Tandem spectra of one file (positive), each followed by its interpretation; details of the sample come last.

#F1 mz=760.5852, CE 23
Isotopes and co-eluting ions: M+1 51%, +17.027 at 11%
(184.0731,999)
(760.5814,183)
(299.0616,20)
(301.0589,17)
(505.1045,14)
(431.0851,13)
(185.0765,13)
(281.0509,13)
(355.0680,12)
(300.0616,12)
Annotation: phosphatidylcholine; PC 34:1; C42H82NO8P; [M+H]+. Sum composition; the individual chains are not resolved. Retention 8.4 min.
Peak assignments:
760.5814 C42H83NO8P+ precursor
184.0731 C5H15NO4P+

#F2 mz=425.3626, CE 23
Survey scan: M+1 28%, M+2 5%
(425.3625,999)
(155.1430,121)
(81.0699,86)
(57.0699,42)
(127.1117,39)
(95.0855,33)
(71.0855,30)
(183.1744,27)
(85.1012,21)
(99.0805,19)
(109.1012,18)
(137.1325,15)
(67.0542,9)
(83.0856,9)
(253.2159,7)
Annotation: Composition C26H49O4+; not identified further. Possibly formed in the source. Retention 8.4 min.
Peak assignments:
425.3625 C26H49O4+ precursor
253.2159 C16H29O2+ loss of C10H20O2
183.1744 C12H23O+
155.1430 C10H19O+
137.1325 C10H17+
127.1117 C8H15O+
109.1012 C8H13+
99.0805 C6H11O+
95.0855 C7H11+
85.1012 C6H13+
83.0856 C6H11+
81.0699 C6H9+
71.0855 C5H11+
67.0542 C5H7+
57.0699 C4H9+

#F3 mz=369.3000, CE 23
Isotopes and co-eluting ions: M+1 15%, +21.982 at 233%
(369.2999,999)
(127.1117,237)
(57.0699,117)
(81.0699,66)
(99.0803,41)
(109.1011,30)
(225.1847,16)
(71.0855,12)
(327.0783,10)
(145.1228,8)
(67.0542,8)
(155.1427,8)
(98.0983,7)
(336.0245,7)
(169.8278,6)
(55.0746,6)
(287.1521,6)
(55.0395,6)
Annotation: Composition C22H41O4+; not identified further. Class: Fatty Acyls. Possibly formed in the source. Retention 8.5 min.
Peak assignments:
369.2999 C22H41O4+ precursor
225.1847 C14H25O2+ loss of C8H16O2
127.1117 C8H15O+
109.1011 C8H13+
99.0803 C6H11O+
81.0699 C6H9+
71.0855 C5H11+
57.0699 C4H9+

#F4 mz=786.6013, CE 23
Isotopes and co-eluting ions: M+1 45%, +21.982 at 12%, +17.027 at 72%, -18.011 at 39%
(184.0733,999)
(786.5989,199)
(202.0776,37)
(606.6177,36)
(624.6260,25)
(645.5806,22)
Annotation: phosphatidylcholine; PC 36:2; C44H84NO8P; [M+H]+. Retention 8.4 min.
Peak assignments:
786.5989 C44H85NO8P+ precursor
184.0733 C5H15NO4P+

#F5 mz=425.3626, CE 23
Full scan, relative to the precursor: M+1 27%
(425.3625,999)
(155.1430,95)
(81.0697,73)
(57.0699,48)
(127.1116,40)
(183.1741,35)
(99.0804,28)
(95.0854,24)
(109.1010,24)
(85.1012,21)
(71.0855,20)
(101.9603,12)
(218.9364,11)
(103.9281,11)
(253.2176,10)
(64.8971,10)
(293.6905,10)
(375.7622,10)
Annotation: Composition C26H49O4+; not identified further. Possibly formed in the source. Retention 8.2 min.
Peak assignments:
425.3625 C26H49O4+ precursor
183.1741 C12H23O+
155.1430 C10H19O+
127.1116 C8H15O+
109.1010 C8H13+
99.0804 C6H11O+
95.0854 C7H11+
85.1012 C6H13+
81.0697 C6H9+
71.0855 C5H11+
57.0699 C4H9+

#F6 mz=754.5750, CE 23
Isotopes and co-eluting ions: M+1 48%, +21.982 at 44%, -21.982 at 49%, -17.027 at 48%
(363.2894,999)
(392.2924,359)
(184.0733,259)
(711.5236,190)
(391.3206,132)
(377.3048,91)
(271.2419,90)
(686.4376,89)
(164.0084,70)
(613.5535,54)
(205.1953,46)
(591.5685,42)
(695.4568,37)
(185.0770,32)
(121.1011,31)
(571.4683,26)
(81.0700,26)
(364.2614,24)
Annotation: Composition C43H81NO7P+; not identified further. Class: Glycerophospholipids. Retention 8.2 min.
Peak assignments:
613.5535 C41H73O3+ loss of C2H8NO4P
392.2924 C20H43NO4P+
391.3206 C25H43O3+
377.3048 C24H41O3+
363.2894 C23H39O3+
271.2419 C20H31+
205.1953 C15H25+
184.0733 C5H15NO4P+

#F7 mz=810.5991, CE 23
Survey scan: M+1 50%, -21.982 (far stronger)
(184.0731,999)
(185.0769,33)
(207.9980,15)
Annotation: Likely formula C46H84NO8P ([M+H]+, ion C46H85NO8P+). Class: Glycerophospholipids. Retention 8.1 min.
Peak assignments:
184.0731 C5H15NO4P+

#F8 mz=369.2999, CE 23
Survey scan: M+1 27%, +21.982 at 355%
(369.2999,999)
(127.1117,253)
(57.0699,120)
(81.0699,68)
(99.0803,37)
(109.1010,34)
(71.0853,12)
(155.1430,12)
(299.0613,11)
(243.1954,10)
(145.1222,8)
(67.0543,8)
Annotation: Composition C22H41O4+; not identified further. Class: Fatty Acyls. Possibly formed in the source. Retention 8.3 min.
Peak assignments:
369.2999 C22H41O4+ precursor
155.1430 C10H19O+
127.1117 C8H15O+
109.1010 C8H13+
99.0803 C6H11O+
81.0699 C6H9+
71.0853 C5H11+
57.0699 C4H9+

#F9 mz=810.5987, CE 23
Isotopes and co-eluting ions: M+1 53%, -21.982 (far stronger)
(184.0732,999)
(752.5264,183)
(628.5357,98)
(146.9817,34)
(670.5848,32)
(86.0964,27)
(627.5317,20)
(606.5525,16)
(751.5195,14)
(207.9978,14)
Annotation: Composition C44H86NNaO8P+; not identified further. Class: Glycerophospholipids. Retention 8.1 min.

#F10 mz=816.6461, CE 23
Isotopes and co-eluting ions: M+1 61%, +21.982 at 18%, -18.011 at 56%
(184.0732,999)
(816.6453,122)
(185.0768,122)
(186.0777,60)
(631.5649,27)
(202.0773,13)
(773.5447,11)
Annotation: [M+H]+ of PC 38:1, C46H90NO8P (rule-based lipid annotation). Sum composition; the individual chains are not resolved. Retention 8.4 min.
Peak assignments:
816.6453 C46H91NO8P+ precursor
184.0732 C5H15NO4P+

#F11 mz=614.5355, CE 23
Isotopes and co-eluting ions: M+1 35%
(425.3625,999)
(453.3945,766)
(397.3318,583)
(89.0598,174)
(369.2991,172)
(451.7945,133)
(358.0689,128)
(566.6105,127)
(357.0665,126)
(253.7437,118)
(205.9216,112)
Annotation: Likely formula C36H68O6 ([M+NH4]+, ion C36H72NO6+). Class: Glycerolipids. Retention 8.3 min.
Peak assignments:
453.3945 C28H53O4+ loss of C8H19NO2
425.3625 C26H49O4+ loss of C10H23NO2
397.3318 C24H45O4+
369.2991 C22H41O4+

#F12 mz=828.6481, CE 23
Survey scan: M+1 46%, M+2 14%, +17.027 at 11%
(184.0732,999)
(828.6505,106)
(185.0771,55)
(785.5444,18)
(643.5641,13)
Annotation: Likely formula C47H90NO8P ([M+H]+, ion C47H91NO8P+). Class: Glycerophospholipids. Retention 8.5 min.
Peak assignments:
828.6505 C47H91NO8P+ precursor
184.0732 C5H15NO4P+

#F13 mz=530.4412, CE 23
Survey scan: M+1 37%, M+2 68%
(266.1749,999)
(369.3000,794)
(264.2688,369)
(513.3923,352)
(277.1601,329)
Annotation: Composition C30H60NO6+; not identified further. Retention 8.1 min.
Peak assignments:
369.3000 C22H41O4+ loss of C8H19NO2
266.1749 C15H24NO3+
264.2688 C18H34N+

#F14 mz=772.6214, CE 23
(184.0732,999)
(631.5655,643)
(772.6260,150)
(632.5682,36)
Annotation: [M+H]+ of PC O-36:2, C44H86NO7P. Retention 8.1 min.
Peak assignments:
772.6260 C44H87NO7P+ precursor
631.5655 C41H75O4+ loss of C3H12NO3P
184.0732 C5H15NO4P+

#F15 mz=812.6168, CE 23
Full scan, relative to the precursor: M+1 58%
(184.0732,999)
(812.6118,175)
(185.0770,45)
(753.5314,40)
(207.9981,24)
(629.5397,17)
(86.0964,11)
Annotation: PC 38:3, C46H86NO8P, [M+H]+; phosphatidylcholine by its class-specific fragments. Sum composition; the individual chains are not resolved. Retention 8.0 min.
Peak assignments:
812.6118 C46H87NO8P+ precursor
184.0732 C5H15NO4P+

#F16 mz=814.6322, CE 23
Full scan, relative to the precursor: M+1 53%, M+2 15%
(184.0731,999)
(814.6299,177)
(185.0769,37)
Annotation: Likely formula C46H88NO8P ([M+H]+, ion C46H89NO8P+). Class: Glycerophospholipids. Retention 8.2 min.
Peak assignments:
814.6299 C46H89NO8P+ precursor
184.0731 C5H15NO4P+

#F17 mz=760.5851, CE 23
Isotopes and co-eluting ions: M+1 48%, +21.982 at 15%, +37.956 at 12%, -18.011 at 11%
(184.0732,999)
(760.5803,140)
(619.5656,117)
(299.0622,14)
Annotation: Composition C42H83NO8P+; not identified further. Class: Glycerophospholipids. Retention 8.2 min.
Peak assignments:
760.5803 C42H83NO8P+ precursor
619.5656 C40H75O4+ loss of C2H8NO4P
184.0732 C5H15NO4P+

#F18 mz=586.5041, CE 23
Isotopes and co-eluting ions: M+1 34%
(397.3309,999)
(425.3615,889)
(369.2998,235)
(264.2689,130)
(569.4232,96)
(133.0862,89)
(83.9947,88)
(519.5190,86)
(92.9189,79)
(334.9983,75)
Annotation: Likely formula C34H64O6 ([M+NH4]+, ion C34H68NO6+). Class: Glycerolipids. Retention 8.2 min.
Peak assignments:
425.3615 C26H49O4+ loss of C8H19NO2
397.3309 C24H45O4+ loss of C10H23NO2
369.2998 C22H41O4+
264.2689 C18H34N+

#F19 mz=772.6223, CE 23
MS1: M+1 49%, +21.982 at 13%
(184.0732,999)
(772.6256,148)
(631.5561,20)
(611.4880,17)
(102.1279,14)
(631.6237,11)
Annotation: Lipid: PC O-36:2 (C44H86NO7P, [M+H]+). Only the total of carbons and double bonds is known. Retention 8.3 min.
Peak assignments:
772.6256 C44H87NO7P+ precursor
184.0732 C5H15NO4P+

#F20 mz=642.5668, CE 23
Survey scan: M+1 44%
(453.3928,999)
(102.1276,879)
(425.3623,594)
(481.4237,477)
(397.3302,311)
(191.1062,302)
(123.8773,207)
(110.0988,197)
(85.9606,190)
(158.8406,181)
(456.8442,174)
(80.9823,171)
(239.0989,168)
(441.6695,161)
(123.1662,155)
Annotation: Composition C38H76NO6+; not identified further. Class: Glycerolipids. Retention 8.4 min.
Peak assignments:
481.4237 C30H57O4+ loss of C8H19NO2
453.3928 C28H53O4+ loss of C10H23NO2
425.3623 C26H49O4+
397.3302 C24H45O4+
191.1062 C12H15O2+
80.9823 HO5+

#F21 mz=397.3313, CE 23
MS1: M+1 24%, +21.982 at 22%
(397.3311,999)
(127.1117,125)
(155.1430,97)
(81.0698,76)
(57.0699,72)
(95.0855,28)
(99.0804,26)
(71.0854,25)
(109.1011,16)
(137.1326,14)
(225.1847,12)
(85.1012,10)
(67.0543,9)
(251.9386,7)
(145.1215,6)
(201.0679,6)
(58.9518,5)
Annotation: Composition C24H45O4+; not identified further. Class: Fatty Acyls. Possibly formed in the source. Retention 8.2 min.
Peak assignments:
397.3311 C24H45O4+ precursor
225.1847 C14H25O2+ loss of C10H20O2
155.1430 C10H19O+
145.1215 C8H17O2+
137.1326 C10H17+
127.1117 C8H15O+
109.1011 C8H13+
99.0804 C6H11O+
95.0855 C7H11+
85.1012 C6H13+
81.0698 C6H9+
71.0854 C5H11+
67.0543 C5H7+
57.0699 C4H9+

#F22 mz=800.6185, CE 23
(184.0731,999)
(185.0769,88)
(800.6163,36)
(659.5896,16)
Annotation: Likely formula C45H86NO8P ([M+H]+, ion C45H87NO8P+). Class: Glycerophospholipids. Retention 8.2 min.
Peak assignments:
800.6163 C45H87NO8P+ precursor
184.0731 C5H15NO4P+

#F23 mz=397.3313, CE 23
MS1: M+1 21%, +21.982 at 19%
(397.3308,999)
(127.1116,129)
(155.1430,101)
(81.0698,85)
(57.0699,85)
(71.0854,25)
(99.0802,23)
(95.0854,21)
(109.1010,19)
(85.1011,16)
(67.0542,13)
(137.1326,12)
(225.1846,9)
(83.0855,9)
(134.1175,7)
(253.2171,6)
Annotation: Composition C24H45O4+; not identified further. Class: Fatty Acyls. Possibly formed in the source. Retention 8.3 min.
Peak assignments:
397.3308 C24H45O4+ precursor
225.1846 C14H25O2+ loss of C10H20O2
155.1430 C10H19O+
137.1326 C10H17+
127.1116 C8H15O+
109.1010 C8H13+
99.0802 C6H11O+
95.0854 C7H11+
85.1011 C6H13+
83.0855 C6H11+
81.0698 C6H9+
71.0854 C5H11+
67.0542 C5H7+
57.0699 C4H9+

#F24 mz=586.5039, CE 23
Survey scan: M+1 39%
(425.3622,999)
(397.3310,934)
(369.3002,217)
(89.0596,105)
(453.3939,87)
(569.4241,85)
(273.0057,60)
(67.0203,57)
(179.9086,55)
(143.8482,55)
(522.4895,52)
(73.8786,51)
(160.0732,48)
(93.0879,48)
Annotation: Likely formula C34H64O6 ([M+NH4]+, ion C34H68NO6+). Class: Glycerolipids. Retention 8.0 min.
Peak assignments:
453.3939 C28H53O4+ loss of C6H15NO2
425.3622 C26H49O4+ loss of C8H19NO2
397.3310 C24H45O4+ loss of C10H23NO2
369.3002 C22H41O4+

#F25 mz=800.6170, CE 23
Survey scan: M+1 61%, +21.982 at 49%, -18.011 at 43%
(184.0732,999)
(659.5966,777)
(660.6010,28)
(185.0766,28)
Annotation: Composition C45H87NO8P+; not identified further. Retention 8.5 min.
Peak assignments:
659.5966 C43H79O4+ loss of C2H8NO4P
184.0732 C5H15NO4P+

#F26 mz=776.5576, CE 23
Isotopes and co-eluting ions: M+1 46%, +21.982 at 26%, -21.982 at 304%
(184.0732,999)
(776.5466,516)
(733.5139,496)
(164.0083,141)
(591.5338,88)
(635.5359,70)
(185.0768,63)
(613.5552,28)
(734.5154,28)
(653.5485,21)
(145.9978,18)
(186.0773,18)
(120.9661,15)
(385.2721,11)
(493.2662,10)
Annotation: Composition C43H80NNaO7P+; not identified further. Class: Glycerophospholipids. Another ion of the same compound would help confirm this. Retention 8.1 min.
Peak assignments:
733.5139 C41H75NaO7P+ loss of C2H5N
635.5359 C41H72NaO3+ loss of C2H8NO4P
591.5338 C38H71O4+ loss of C5H9NNaO3P
164.0083 C2H8NNaO4P+

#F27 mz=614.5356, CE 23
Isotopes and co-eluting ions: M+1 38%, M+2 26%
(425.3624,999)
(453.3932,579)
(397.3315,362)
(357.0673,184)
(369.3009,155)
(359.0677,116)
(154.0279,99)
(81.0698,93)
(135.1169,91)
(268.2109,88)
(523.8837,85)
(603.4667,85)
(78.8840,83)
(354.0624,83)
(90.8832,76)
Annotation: Likely formula C36H68O6 ([M+NH4]+, ion C36H72NO6+). Class: Glycerolipids. Retention 8.1 min.
Peak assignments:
453.3932 C28H53O4+ loss of C8H19NO2
425.3624 C26H49O4+ loss of C10H23NO2
397.3315 C24H45O4+
135.1169 C10H15+
81.0698 C6H9+

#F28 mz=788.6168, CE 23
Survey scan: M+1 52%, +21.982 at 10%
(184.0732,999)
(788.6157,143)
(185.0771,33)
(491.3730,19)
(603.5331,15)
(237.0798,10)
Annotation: Fragments are those of a phosphatidylcholine. Mass fits PC 36:1, C44H86NO8P, as [M+H]+. Sum composition; the individual chains are not resolved. Retention 8.4 min.
Peak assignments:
788.6157 C44H87NO8P+ precursor
184.0732 C5H15NO4P+

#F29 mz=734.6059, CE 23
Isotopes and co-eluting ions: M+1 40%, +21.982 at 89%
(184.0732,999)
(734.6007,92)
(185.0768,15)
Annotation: Likely formula C41H84NO7P ([M+H]+, ion C41H85NO7P+). Class: Glycerophospholipids. Retention 8.2 min.
Peak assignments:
734.6007 C41H85NO7P+ precursor
184.0732 C5H15NO4P+

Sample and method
Species: Homo sapiens
Acquired on: Thermo Orbitrap Exploris 240
Preparation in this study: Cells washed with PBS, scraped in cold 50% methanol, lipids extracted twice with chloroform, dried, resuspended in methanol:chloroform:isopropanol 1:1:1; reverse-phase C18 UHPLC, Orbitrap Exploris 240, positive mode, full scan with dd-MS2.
Sample metadata: material: cultured fibroblast cells; time: 48 hours post infection; strain: HFF-hTERT fibroblasts; treatment: mock infection; chromatography: Reversed phase; Phenomenex Kinetex C18 (100 x 2.1mm,2.6um)
Dataset: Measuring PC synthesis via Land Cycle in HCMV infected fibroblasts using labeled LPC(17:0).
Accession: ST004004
